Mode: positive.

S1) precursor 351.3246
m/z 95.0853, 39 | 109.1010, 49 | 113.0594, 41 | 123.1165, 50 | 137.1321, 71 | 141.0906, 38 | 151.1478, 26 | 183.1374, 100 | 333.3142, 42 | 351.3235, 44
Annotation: Composition C23H43O2+; not identified further. Confidence 0.98. Elutes at 35.4 min.
Peak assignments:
- 95.0853: C7H11+
- 109.1010: C8H13+
- 113.0594: C6H9O2+
- 123.1165: C9H15+
- 137.1321: C10H17+
- 141.0906: C8H13O2+
- 151.1478: C11H19+
- 183.1374: C11H19O2+ loss of C12H24
- 333.3142: C23H41O+ loss of H2O
- 351.3235: C23H43O2+ (precursor)

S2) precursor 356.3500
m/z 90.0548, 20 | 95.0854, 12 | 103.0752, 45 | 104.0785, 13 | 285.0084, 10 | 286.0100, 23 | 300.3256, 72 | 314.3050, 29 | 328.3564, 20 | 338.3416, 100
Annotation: Ion C22H46NO2+, likely [M+H]+ of C22H45NO2; structure open. Confidence 0.74. Elutes at 36.3 min.
Ranked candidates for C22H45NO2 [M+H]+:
- CCCCCCCCCCCCCCCCCCCNC(C)C(=O)O (in silico): 6%
- 6-(hexadecylamino)hexanoic acid, CCCCCCCCCCCCCCCCNCCCCCC(=O)O: 5%
- 2-(hexadecylamino)-4-methylpentanoic acid, CCCCCCCCCCCCCCCCNC(CC(C)C)C(=O)O: 4%
- N-(4-hydroxybutyl)octadecanamide, CCCCCCCCCCCCCCCCCC(=O)NCCCCO: 3%
- other: 82%
Peak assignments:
- 90.0548: C3H8NO2+
- 95.0854: C7H11+
- 103.0752: C5H11O2+
- 300.3256: C19H42NO+ loss of C3H4O
- 314.3050: C19H40NO2+ loss of C3H6
- 328.3564: C21H46NO+ loss of CO
- 338.3416: C22H44NO+ loss of H2O

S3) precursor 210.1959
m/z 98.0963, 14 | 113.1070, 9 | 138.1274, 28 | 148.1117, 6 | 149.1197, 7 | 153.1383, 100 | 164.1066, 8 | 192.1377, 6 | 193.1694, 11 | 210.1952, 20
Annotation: Ion C12H24N3+, likely [M+H]+ of C12H23N3; structure open. Confidence 0.85. Elutes at 35.1 min.
Peak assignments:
- 98.0963: C6H12N+ loss of C6H12N2
- 113.1070: C6H13N2+ loss of C6H11N
- 138.1274: C9H16N+ loss of C3H8N2
- 153.1383: C9H17N2+ loss of C3H7N
- 193.1694: C12H21N2+ loss of NH3
- 210.1952: C12H24N3+ (precursor)

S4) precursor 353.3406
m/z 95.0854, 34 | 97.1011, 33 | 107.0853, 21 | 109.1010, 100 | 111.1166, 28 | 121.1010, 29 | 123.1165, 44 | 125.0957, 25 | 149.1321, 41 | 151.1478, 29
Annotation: Ion C23H45O2+, likely [M+H]+ of C23H44O2; structure open. Confidence 0.90. Elutes at 35.1 min.
Peak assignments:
- 95.0854: C7H11+
- 97.1011: C7H13+
- 107.0853: C8H11+
- 109.1010: C8H13+
- 111.1166: C8H15+
- 121.1010: C9H13+
- 123.1165: C9H15+
- 125.0957: C8H13O+
- 149.1321: C11H17+
- 151.1478: C11H19+

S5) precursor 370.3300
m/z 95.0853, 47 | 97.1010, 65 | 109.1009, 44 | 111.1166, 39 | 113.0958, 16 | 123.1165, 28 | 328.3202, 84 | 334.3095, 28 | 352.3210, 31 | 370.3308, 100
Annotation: Ion C22H44NO3+, likely [M+H]+ of C22H43NO3; structure open. Confidence 0.95. Elutes at 35.4 min.
Peak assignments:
- 95.0853: C7H11+
- 97.1010: C7H13+
- 109.1009: C8H13+
- 111.1166: C8H15+
- 113.0958: C7H13O+
- 123.1165: C9H15+
- 328.3202: C20H42NO2+ loss of C2H2O
- 334.3095: C22H40NO+ loss of 2 H2O
- 352.3210: C22H42NO2+ loss of H2O
- 370.3308: C22H44NO3+ (precursor)

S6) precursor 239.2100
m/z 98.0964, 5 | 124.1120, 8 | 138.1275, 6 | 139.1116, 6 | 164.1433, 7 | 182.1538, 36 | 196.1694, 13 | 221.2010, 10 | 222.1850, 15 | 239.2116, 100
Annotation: Ion C14H27N2O+, likely [M+H]+ of C14H26N2O; structure open. Confidence 0.72. Elutes at 36.2 min.
Peak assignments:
- 98.0964: C6H12N+ loss of C8H15NO
- 124.1120: C8H14N+ loss of C6H13NO
- 138.1275: C9H16N+ loss of C5H11NO
- 139.1116: C9H15O+ loss of C5H12N2
- 164.1433: C11H18N+ loss of C3H9NO
- 182.1538: C11H20NO+ loss of C3H7N
- 196.1694: C12H22NO+ loss of C2H5N
- 221.2010: C14H25N2+ loss of H2O
- 222.1850: C14H24NO+ loss of NH3
- 239.2116: C14H27N2O+ (precursor)

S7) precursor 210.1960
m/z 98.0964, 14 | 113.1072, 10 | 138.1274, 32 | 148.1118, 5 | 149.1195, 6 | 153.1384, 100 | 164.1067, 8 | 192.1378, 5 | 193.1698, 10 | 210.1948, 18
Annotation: Ion C12H24N3+, likely [M+H]+ of C12H23N3; structure open. Confidence 0.85. Elutes at 36.2 min.
Peak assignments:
- 98.0964: C6H12N+ loss of C6H12N2
- 113.1072: C6H13N2+ loss of C6H11N
- 138.1274: C9H16N+ loss of C3H8N2
- 153.1384: C9H17N2+ loss of C3H7N
- 193.1698: C12H21N2+ loss of NH3
- 210.1948: C12H24N3+ (precursor)

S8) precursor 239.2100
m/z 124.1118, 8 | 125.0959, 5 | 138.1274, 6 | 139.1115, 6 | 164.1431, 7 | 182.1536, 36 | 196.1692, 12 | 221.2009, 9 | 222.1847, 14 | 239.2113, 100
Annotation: Ion C14H27N2O+, likely [M+H]+ of C14H26N2O; structure open. Confidence 0.72. Elutes at 35.1 min.
Peak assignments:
- 124.1118: C8H14N+ loss of C6H13NO
- 125.0959: C8H13O+ loss of C6H14N2
- 138.1274: C9H16N+ loss of C5H11NO
- 139.1115: C9H15O+ loss of C5H12N2
- 164.1431: C11H18N+ loss of C3H9NO
- 182.1536: C11H20NO+ loss of C3H7N
- 196.1692: C12H22NO+ loss of C2H5N
- 221.2009: C14H25N2+ loss of H2O
- 222.1847: C14H24NO+ loss of NH3
- 239.2113: C14H27N2O+ (precursor)

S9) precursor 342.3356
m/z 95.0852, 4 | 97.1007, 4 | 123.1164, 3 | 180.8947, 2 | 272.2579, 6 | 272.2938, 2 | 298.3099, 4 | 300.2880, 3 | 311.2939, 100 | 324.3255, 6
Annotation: Composition C21H44NO2+; not identified further. Confidence 1.00. Elutes at 36.0 min.
Peak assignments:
- 95.0852: C7H11+
- 272.2579: C16H34NO2+ loss of C5H10
- 311.2939: C20H39O2+ loss of CH5N
- 324.3255: C21H42NO+ loss of H2O

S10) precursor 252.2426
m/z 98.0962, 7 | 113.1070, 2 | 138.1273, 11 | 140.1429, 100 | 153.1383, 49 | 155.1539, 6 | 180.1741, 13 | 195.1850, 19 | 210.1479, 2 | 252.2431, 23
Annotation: Ion C15H30N3+, likely [M+H]+ of C15H29N3; structure open. Confidence 0.98. Elutes at 36.1 min.
Peak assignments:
- 98.0962: C6H12N+ loss of C9H18N2
- 138.1273: C9H16N+ loss of C6H14N2
- 140.1429: C9H18N+ loss of C6H12N2
- 153.1383: C9H17N2+ loss of C6H13N
- 155.1539: C9H19N2+ loss of C6H11N
- 180.1741: C12H22N+ loss of C3H8N2
- 195.1850: C12H23N2+ loss of C3H7N
- 252.2431: C15H30N3+ (precursor)

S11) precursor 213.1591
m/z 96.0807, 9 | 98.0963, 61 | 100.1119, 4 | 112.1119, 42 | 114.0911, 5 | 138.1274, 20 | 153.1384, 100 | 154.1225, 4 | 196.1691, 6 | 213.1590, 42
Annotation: Ion C11H21N2O2+, likely [M+H]+ of C11H20N2O2; structure open. Confidence 0.90. Elutes at 35.3 min.
Peak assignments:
- 96.0807: C6H10N+ loss of C5H11NO2
- 98.0963: C6H12N+ loss of C5H9NO2
- 112.1119: C7H14N+ loss of C4H7NO2
- 114.0911: C6H12NO+ loss of C5H9NO
- 138.1274: C9H16N+ loss of C2H5NO2
- 153.1384: C9H17N2+ loss of C2H4O2
- 154.1225: C9H16NO+ loss of C2H5NO
- 213.1590: C11H21N2O2+ (precursor)

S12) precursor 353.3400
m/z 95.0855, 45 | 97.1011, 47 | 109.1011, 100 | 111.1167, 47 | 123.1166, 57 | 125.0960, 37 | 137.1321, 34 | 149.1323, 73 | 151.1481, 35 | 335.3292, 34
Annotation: Ion C23H45O2+, likely [M+H]+ of C23H44O2; structure open. Confidence 0.90. Elutes at 36.1 min.
Peak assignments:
- 95.0855: C7H11+
- 97.1011: C7H13+
- 109.1011: C8H13+
- 111.1167: C8H15+
- 123.1166: C9H15+
- 125.0960: C8H13O+
- 137.1321: C10H17+
- 149.1323: C11H17+
- 151.1481: C11H19+
- 335.3292: C23H43O+ loss of H2O

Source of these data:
Organism or sample type: Homo sapiens
Instrument: LTQ Orbitrap Velos
Preparation in this study: MPLEx chloroform/methanol extraction; lipid (organic) phase analysed by LC-MS/MS on LTQ Orbitrap Velos, positive mode, HSS T3 column.
Sample: time: 48 h; extract: MPLEx chloroform/methanol, organic phase; method: lipidomics, positive mode, LTQ Orbitrap Velos, HSS T3 column; material: primary human airway epithelial cells; treatment: mock infection
Project: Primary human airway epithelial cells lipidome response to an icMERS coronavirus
